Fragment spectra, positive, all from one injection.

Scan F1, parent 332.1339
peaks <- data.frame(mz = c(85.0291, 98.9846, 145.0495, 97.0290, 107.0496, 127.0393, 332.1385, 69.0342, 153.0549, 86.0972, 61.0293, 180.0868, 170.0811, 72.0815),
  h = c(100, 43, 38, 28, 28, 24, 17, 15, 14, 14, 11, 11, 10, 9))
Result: Assigned ions: 145.0495 C6H9O4+, 85.0291 C4H5O2+. Ion C14H22NO8+, likely [M+NH4]+ of C14H18O8; structure open. Estimated probability 0.98. CE 27.5.
Structure candidates for C14H18O8 [M+NH4]+, most likely first: O=C(O)Cc1ccc(OC2OC(CO)C(O)C(O)C2O)cc1 (11%) | O=C(Cc1ccc(O)cc1)OC1OC(CO)C(O)C(O)C1O (in silico) (5%) | other (84%)

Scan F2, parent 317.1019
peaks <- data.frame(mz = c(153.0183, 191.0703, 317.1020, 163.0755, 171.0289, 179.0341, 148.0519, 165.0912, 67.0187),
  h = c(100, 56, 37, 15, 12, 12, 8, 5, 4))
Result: Fragment formulas: 191.0703 C11H11O3+, 171.0289 C7H7O5+, 163.0755 C10H11O2+, 153.0183 C7H5O4+. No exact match. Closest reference: 3',4'-Dimethoxyflavanone, COc1ccc(C2CC(=O)c3ccccc3O2)cc1OC ([M+H]+ 285.1121), shifted by +31.9898 (+O2). So [M+H]+ of C17H16O6. Most simply two more oxygens, position undetermined. Treat the relationship as a lead only. CE 27.5.

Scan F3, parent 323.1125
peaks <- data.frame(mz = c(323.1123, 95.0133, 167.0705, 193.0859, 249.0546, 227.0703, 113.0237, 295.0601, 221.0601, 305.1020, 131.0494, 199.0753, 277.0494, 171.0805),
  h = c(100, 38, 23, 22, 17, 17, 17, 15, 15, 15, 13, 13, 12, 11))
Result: Main product ions: 227.0703 C14H11O3+, 221.0601 C15H9O2+, 193.0859 C11H13O3+, 167.0705 C9H11O3+, 113.0237 C5H5O3+, 95.0133 C5H3O2+. The ion is C16H19O7+. Estimated probability 0.99. CE 27.5.

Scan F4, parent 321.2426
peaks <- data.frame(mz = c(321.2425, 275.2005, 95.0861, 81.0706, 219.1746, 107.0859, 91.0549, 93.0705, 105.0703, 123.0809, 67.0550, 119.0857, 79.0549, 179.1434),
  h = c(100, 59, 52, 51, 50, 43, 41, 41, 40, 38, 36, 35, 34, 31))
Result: The ion is C20H33O3+. Estimated probability 1.00. CE 27.5.

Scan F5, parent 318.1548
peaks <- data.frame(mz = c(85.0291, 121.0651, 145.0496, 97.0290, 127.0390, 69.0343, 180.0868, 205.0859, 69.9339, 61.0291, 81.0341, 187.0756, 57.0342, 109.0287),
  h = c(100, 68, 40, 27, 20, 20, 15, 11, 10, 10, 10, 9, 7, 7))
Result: The ion is C14H24NO7+. Likely class: Organooxygen compounds. Estimated probability 1.00. CE 27.5.

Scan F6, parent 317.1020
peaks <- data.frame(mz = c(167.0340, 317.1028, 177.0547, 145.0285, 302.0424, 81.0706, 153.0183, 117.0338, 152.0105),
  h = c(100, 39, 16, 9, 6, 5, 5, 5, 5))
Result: Fragment formulas: 177.0547 C10H9O3+, 167.0340 C8H7O4+, 145.0285 C9H5O2+. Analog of 2',3-Dihydroxy-4,4',6'-Trimethoxychalcone (COc1cc(O)c(C(=O)C=Cc2ccc(OC)c(O)c2)c(OC)c1); mass difference -14.0157, -CH2. Likely C17H16O6, observed as [M+H]+. The formula is firmer than the structure. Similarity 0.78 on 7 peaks. CE 27.5.

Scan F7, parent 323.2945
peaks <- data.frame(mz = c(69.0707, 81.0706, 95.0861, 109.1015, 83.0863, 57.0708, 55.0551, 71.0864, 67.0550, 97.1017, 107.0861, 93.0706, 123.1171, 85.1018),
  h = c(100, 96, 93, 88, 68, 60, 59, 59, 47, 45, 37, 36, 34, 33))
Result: Assigned ions: 81.0706 C6H9+, 69.0707 C5H9+. The ion is C21H39O2+. Estimated probability 1.00. CE 27.5.

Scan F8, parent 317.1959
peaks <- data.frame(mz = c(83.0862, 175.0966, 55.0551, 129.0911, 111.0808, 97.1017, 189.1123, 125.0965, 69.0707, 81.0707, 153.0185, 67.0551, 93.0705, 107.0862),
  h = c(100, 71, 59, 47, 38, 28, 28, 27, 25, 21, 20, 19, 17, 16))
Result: Ion C16H29O6+, likely [M+H]+ of C16H28O6; structure open. Estimated probability 0.93. CE 27.5.
Structure candidates for C16H28O6 [M+H]+, most likely first: O=C(O)CCCCCCCOC(=O)CCCCCCC(=O)O (in silico) (14%) | CCC(CCCC(=O)O)COC(=O)CCCCCCC(=O)O (in silico) (4%) | other (82%)

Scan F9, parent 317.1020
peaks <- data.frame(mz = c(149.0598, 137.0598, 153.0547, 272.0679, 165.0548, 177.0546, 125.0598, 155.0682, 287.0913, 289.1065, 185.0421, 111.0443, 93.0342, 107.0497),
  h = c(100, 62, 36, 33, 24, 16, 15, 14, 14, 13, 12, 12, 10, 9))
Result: Fragments: 153.0547 C8H9O3+, 149.0598 C9H9O2+, 137.0598 C8H9O2+. Ion C17H17O6+, likely [M+H]+ of C17H16O6; structure open. Estimated probability 0.95. CE 27.5.

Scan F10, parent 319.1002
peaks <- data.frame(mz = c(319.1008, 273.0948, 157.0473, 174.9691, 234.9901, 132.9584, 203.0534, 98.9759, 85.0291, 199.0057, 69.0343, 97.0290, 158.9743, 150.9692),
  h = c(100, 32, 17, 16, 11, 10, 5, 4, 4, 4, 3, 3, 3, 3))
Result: Ion C11H20NaO9+, likely [M+Na]+ of C11H20O9; structure open. Estimated probability 0.95. CE 27.5.

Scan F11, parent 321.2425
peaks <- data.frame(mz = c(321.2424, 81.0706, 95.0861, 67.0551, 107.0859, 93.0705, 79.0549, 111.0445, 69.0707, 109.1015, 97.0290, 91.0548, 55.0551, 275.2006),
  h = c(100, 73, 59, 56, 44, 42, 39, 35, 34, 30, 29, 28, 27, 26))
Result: The ion is C20H33O3+. Estimated probability 1.00. CE 27.5.

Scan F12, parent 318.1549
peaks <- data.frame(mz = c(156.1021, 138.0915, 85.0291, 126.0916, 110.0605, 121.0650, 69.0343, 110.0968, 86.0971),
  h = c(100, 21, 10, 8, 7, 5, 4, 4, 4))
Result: Ion C14H24NO7+, likely [M+H]+ of C14H23NO7; structure open. Estimated probability 0.98. CE 27.5.

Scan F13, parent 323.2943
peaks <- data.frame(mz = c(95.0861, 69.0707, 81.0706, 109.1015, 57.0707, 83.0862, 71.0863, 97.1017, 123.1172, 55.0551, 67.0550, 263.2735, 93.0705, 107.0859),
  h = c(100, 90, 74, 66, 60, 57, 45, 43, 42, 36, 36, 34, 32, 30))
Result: The ion is C21H39O2+. Estimated probability 1.00. CE 27.5.

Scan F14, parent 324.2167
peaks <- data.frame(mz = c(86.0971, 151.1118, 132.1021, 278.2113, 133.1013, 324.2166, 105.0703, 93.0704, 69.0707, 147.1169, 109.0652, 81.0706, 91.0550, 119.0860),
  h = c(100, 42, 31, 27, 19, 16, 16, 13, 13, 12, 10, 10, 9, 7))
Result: JA-L-Ile, C18H29NO4, [M+H]+, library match (level 2). SMILES CCC=CCC1C(=O)CCC1CC(=O)NC(C(=O)O)C(C)CC No standard was run, so an isomer is possible. CE 27.5.

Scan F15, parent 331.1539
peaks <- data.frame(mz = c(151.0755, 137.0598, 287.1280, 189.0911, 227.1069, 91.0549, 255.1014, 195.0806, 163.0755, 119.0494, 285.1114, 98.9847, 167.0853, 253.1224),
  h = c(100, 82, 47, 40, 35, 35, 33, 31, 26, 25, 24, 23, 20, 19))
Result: The ion is C19H23O5+. Estimated probability 1.00. CE 27.5.

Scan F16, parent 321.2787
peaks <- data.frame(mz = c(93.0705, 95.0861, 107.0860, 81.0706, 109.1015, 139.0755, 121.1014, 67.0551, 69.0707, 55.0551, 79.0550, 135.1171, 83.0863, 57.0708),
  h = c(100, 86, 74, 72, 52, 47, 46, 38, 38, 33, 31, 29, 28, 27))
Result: The ion is C21H37O2+. Estimated probability 1.00. CE 27.5.

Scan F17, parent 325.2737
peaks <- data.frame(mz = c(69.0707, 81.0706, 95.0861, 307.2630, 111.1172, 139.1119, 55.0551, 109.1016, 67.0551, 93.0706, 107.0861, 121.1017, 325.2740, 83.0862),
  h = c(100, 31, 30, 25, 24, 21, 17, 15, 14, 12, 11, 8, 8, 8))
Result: Fragments: 307.2630 C20H35O2+, 95.0861 C7H11+, 81.0706 C6H9+, 69.0707 C5H9+. The ion is C20H37O3+. Estimated probability 0.99. CE 27.5.

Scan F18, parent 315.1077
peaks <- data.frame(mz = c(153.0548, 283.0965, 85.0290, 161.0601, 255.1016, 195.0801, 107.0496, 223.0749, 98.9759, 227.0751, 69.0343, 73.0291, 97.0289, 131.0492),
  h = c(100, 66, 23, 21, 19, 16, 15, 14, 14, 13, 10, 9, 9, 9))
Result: Fragments: 161.0601 C10H9O2+, 153.0548 C8H9O3+, 107.0496 C7H7O+, 85.0290 C4H5O2+. The ion is C14H19O8+. Estimated probability 0.97. CE 27.5.
Structure candidates for C14H18O8 [M+H]+, most likely first: COC(=O)c1ccc(OC2OC(CO)C(O)C(O)C2O)cc1 (14%) | COC(=O)c1ccccc1OC1OC(CO)C(O)C(O)C1O (10%) | Pungenin, CC(=O)c1ccc(O)c(OC2OC(CO)C(O)C(O)C2O)c1 (4%) | other (72%)

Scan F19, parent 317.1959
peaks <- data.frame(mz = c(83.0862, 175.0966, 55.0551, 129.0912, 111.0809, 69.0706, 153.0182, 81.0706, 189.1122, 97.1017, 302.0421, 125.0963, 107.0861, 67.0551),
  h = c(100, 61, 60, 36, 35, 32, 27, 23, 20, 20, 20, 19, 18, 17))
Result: Main product ions: 175.0966 C8H15O4+, 83.0862 C6H11+, 55.0551 C4H7+. Ion C16H29O6+, likely [M+H]+ of C16H28O6; structure open. Estimated probability 0.92. CE 27.5.
Structure candidates for C16H28O6 [M+H]+, most likely first: O=C(O)CCCCCCCOC(=O)CCCCCCC(=O)O (in silico) (14%) | CCC(CCCC(=O)O)COC(=O)CCCCCCC(=O)O (in silico) (4%) | other (82%)

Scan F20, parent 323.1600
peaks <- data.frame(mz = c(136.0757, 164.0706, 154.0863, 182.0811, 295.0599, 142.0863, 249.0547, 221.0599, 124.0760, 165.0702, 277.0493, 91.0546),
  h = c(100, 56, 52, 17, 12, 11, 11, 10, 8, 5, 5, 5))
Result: The ion is C16H23N2O5+. Estimated probability 0.99. CE 27.5.

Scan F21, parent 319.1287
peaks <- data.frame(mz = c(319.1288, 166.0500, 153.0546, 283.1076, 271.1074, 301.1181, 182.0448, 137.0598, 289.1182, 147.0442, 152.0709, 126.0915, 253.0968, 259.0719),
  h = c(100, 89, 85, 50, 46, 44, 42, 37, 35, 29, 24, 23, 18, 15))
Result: Assigned ions: 283.1076 C16H15N2O3+, 271.1074 C15H15N2O3+, 166.0500 C8H8NO3+, 153.0546 C8H9O3+. Ion C16H19N2O5+, likely [M+H]+ of C16H18N2O5; structure open. Estimated probability 0.77. CE 27.5.

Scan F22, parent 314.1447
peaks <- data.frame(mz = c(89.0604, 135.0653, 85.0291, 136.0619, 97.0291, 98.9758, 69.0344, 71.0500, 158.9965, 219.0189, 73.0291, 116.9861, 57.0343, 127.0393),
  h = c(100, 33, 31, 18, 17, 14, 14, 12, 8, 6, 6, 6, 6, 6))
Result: Ion C11H24NO9+, likely [M+NH4]+ of C11H20O9; structure open. Estimated probability 0.95. CE 27.5.

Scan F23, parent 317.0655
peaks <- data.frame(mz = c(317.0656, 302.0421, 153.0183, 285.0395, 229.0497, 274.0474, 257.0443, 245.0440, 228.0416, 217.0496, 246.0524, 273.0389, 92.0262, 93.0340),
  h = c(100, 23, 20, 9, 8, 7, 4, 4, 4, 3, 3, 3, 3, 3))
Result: The ion is C16H13O7+. Estimated probability 1.00. CE 27.5.

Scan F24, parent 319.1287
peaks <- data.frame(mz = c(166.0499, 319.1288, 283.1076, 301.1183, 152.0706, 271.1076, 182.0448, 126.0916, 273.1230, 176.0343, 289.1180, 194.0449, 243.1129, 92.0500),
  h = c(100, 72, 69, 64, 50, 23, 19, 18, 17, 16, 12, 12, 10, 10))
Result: Ion C16H19N2O5+, likely [M+H]+ of C16H18N2O5; structure open. Estimated probability 0.80. CE 27.5.

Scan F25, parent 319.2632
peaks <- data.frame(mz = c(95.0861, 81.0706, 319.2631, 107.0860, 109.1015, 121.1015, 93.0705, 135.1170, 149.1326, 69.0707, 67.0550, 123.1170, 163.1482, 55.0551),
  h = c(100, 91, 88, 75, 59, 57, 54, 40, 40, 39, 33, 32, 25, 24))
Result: The ion is C21H35O2+. Estimated probability 1.00. CE 27.5.

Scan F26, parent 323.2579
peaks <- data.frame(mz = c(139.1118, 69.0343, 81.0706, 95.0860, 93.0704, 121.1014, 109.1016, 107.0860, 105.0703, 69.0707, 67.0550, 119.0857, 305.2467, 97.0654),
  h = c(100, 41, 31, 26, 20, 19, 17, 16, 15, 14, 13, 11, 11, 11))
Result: Fragments: 139.1118 C9H15O+, 81.0706 C6H9+, 69.0343 C4H5O+. The ion is C20H35O3+. Estimated probability 1.00. CE 27.5.

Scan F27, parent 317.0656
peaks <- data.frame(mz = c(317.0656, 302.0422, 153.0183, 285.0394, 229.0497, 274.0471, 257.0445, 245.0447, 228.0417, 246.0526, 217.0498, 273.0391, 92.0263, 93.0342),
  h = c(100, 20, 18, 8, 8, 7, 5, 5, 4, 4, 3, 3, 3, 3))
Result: The ion is C16H13O7+. Estimated probability 1.00. CE 27.5.

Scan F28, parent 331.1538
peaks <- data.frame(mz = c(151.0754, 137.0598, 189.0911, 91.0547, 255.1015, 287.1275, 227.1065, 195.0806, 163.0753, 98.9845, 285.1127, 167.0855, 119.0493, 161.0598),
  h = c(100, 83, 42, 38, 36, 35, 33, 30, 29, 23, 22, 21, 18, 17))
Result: Main product ions: 287.1275 C17H19O4+, 255.1015 C16H15O3+, 189.0911 C12H13O2+, 151.0754 C9H11O2+, 137.0598 C8H9O2+, 91.0547 C7H7+. The ion is C19H23O5+. Estimated probability 1.00. CE 27.5.

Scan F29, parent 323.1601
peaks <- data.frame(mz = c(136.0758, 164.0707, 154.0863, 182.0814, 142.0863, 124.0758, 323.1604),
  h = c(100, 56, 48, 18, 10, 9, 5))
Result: Fragments: 164.0707 C9H10NO2+, 154.0863 C8H12NO2+, 136.0758 C8H10NO+. The ion is C16H23N2O5+. Estimated probability 0.99. CE 27.5.

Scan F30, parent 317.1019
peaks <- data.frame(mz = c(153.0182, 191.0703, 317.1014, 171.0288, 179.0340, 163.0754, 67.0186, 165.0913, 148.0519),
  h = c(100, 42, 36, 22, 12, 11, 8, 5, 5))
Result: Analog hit: 3',4'-Dimethoxyflavanone | COc1ccc(C2CC(=O)c3ccccc3O2)cc1OC | [M+H]+ | delta +31.9898 | +O2. Likely C17H16O6, observed as [M+H]+. Likely change: two more oxygens. The formula is firmer than the structure. CE 27.5.

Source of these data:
Organism listed for the study: Ilex latifolia
MS platform: Q Exactive
Dataset: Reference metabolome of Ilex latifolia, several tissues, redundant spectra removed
